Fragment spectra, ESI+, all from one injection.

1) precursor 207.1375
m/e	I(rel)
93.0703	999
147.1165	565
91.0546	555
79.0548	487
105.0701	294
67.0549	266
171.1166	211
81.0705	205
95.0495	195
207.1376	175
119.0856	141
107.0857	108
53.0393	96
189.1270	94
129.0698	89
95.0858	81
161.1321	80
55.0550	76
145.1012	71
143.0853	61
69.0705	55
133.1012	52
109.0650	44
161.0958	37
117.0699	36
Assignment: Composition C13H19O2+; not identified further. Energy setting: 27.5.

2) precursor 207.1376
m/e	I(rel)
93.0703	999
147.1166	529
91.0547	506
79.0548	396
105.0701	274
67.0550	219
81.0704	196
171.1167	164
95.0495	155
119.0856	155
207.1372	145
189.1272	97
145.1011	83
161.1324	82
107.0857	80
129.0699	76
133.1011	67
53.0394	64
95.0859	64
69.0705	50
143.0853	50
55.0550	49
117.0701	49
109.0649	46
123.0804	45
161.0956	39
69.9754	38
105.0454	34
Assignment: Composition C13H19O2+; not identified further. Energy setting: 27.5.

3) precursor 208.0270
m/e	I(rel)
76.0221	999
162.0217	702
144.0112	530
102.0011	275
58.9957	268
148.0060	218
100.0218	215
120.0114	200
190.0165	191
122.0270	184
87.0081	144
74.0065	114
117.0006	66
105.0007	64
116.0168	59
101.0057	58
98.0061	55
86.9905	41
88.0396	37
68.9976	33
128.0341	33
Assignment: Likely formula C6H9NO5S ([M+H]+, ion C6H10NO5S+). Class: Carboxylic acids and derivatives. Energy setting: 27.5.
Ranked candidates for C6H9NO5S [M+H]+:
2-[(2-carboxyacetyl)amino]-3-sulfanylpropanoic acid, O=C(O)CC(=O)NC(CS)C(=O)O (in silico) (0.19)
2-amino-3-(2-carboxyacetyl)sulfanylpropanoic acid, NC(CSC(=O)CC(=O)O)C(=O)O (0.15)
not listed (0.66)

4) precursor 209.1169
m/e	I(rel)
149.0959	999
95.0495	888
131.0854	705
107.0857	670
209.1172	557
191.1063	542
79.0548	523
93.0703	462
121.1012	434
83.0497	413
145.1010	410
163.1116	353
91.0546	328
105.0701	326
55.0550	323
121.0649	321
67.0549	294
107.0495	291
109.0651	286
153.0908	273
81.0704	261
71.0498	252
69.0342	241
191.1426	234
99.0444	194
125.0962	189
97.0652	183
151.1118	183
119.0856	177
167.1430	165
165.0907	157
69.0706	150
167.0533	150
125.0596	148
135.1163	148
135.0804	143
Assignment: Composition C12H17O3+; not identified further. Energy setting: 27.5.

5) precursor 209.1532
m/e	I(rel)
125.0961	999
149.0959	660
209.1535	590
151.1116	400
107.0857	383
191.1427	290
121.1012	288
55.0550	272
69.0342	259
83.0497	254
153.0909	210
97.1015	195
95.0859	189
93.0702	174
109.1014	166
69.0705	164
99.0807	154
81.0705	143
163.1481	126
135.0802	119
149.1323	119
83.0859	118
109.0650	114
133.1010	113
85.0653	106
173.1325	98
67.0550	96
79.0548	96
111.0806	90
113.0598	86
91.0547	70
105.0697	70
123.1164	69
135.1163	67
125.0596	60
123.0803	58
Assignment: Composition C13H21O2+; not identified further. Energy setting: 27.5.

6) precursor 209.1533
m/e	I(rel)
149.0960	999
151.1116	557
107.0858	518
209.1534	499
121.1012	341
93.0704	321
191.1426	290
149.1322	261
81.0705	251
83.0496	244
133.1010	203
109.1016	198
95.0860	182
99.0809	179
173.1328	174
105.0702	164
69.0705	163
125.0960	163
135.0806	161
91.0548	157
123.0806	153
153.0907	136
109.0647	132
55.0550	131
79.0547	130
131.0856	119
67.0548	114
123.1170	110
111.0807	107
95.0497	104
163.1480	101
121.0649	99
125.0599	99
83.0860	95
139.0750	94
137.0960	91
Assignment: Composition C13H21O2+; not identified further. Energy setting: 27.5.

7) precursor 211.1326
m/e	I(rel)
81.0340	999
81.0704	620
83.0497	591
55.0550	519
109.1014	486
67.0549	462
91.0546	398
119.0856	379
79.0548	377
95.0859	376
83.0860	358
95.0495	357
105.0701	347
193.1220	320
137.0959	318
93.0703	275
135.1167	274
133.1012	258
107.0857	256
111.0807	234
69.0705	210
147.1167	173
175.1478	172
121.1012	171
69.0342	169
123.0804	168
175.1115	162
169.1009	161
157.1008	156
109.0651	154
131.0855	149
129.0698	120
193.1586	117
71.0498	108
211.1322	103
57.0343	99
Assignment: Composition C12H19O3+; not identified further. Energy setting: 27.5.
Ranked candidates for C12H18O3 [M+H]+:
2-furan-octanoic acid, O=C(O)CCCCCCCc1ccco1 (0.47)
not listed (0.53)

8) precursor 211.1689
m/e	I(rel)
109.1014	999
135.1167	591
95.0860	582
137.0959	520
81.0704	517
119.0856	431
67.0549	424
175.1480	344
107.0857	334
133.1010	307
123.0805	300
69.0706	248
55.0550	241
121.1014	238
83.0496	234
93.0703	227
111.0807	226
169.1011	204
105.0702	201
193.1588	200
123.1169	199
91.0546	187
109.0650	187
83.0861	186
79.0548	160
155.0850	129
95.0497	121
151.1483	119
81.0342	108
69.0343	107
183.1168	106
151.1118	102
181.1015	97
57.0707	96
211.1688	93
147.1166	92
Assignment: Composition C13H23O2+; not identified further. Energy setting: 27.5.

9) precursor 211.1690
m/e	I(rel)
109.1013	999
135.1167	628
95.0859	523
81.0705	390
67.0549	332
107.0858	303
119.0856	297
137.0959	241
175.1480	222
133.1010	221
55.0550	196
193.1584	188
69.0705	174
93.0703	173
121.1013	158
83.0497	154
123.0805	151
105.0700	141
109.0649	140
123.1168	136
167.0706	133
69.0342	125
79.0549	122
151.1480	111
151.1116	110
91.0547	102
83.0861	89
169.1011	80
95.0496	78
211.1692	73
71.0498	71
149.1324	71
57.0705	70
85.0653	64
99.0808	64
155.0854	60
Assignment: Composition C13H23O2+; not identified further. Energy setting: 27.5.

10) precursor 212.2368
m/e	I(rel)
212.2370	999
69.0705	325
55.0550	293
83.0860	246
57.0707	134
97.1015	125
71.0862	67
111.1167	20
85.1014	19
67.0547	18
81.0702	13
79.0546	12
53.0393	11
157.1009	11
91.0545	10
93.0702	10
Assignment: Composition C14H30N+; not identified further. Energy setting: 27.5.

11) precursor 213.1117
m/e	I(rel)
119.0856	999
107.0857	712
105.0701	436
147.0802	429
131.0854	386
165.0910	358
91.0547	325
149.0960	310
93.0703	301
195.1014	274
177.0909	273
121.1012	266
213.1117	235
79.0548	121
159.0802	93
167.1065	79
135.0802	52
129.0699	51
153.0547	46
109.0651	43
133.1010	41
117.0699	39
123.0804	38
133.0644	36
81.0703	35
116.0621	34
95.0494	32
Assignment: Likely formula C11H16O4 ([M+H]+, ion C11H17O4+). Energy setting: 27.5.

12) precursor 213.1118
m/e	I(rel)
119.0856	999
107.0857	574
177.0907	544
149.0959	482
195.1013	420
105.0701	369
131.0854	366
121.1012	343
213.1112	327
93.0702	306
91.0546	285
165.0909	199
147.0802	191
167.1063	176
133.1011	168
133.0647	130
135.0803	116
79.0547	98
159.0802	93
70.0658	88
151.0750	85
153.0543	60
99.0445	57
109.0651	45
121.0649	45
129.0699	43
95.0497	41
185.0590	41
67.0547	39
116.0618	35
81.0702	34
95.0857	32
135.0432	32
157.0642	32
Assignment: Likely formula C11H16O4 ([M+H]+, ion C11H17O4+). Energy setting: 27.5.

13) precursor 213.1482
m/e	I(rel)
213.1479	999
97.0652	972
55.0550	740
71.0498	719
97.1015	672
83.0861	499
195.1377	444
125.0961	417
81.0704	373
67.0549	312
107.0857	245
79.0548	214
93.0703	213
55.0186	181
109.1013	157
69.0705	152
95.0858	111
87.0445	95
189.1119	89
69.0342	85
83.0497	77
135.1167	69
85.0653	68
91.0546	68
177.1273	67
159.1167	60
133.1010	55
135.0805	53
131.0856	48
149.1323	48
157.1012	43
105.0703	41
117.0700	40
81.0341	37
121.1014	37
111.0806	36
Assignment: Composition C12H21O3+; not identified further. Energy setting: 27.5.

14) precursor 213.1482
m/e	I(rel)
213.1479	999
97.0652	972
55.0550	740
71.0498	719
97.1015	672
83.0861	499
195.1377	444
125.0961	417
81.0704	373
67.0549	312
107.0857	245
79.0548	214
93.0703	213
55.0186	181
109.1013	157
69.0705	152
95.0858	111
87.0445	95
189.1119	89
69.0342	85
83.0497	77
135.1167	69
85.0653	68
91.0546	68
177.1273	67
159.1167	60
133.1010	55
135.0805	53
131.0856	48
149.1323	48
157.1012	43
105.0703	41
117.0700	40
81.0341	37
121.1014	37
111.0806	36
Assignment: Composition C12H21O3+; not identified further. Energy setting: 27.5.

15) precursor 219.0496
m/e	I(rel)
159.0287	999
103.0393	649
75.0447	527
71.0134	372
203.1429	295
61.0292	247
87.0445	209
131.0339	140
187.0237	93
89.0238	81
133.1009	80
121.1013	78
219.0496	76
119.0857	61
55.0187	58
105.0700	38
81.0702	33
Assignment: Likely formula C8H10O7 ([M+H]+, ion C8H11O7+). Energy setting: 27.5.

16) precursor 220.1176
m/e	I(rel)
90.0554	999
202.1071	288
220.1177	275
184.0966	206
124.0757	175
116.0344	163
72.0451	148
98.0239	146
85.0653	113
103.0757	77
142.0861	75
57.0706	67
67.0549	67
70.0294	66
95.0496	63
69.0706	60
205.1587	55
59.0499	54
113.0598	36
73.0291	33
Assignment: [M+H]+ of pantothenic acid (C9H17NO5); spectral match. CC(C)(CO)C(O)C(=O)NCCC(=O)O. Energy setting: 27.5.

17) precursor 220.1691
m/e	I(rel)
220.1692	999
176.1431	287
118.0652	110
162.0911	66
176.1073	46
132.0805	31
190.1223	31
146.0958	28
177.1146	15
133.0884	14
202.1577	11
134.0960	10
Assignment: Likely formula C14H21NO ([M+H]+, ion C14H22NO+). Energy setting: 27.5.
Ranked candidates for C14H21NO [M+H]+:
4-(4-butylphenyl)morpholine, CCCCc1ccc(N2CCOCC2)cc1 (0.14)
4-[4-(2-methylpropyl)phenyl]morpholine, CC(C)Cc1ccc(N2CCOCC2)cc1 (0.05)
4-[3-(2-methylpropyl)phenyl]morpholine, CC(C)Cc1cccc(N2CCOCC2)c1 (0.04)
not listed (0.77)

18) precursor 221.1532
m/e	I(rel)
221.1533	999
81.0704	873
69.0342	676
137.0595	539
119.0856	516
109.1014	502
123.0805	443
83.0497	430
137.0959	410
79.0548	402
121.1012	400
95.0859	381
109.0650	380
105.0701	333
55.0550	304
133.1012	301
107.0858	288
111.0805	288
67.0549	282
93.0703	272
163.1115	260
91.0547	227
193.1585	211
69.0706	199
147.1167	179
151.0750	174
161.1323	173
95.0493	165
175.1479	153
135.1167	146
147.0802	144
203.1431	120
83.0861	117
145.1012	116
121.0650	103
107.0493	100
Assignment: Composition C14H21O2+; not identified further. Energy setting: 27.5.

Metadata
Organism listed for the study: Dioscorea bulbifera
MS platform: Q Exactive
Data set: Reference metabolome of Dioscorea bulbifera, several tissues, redundant spectra removed
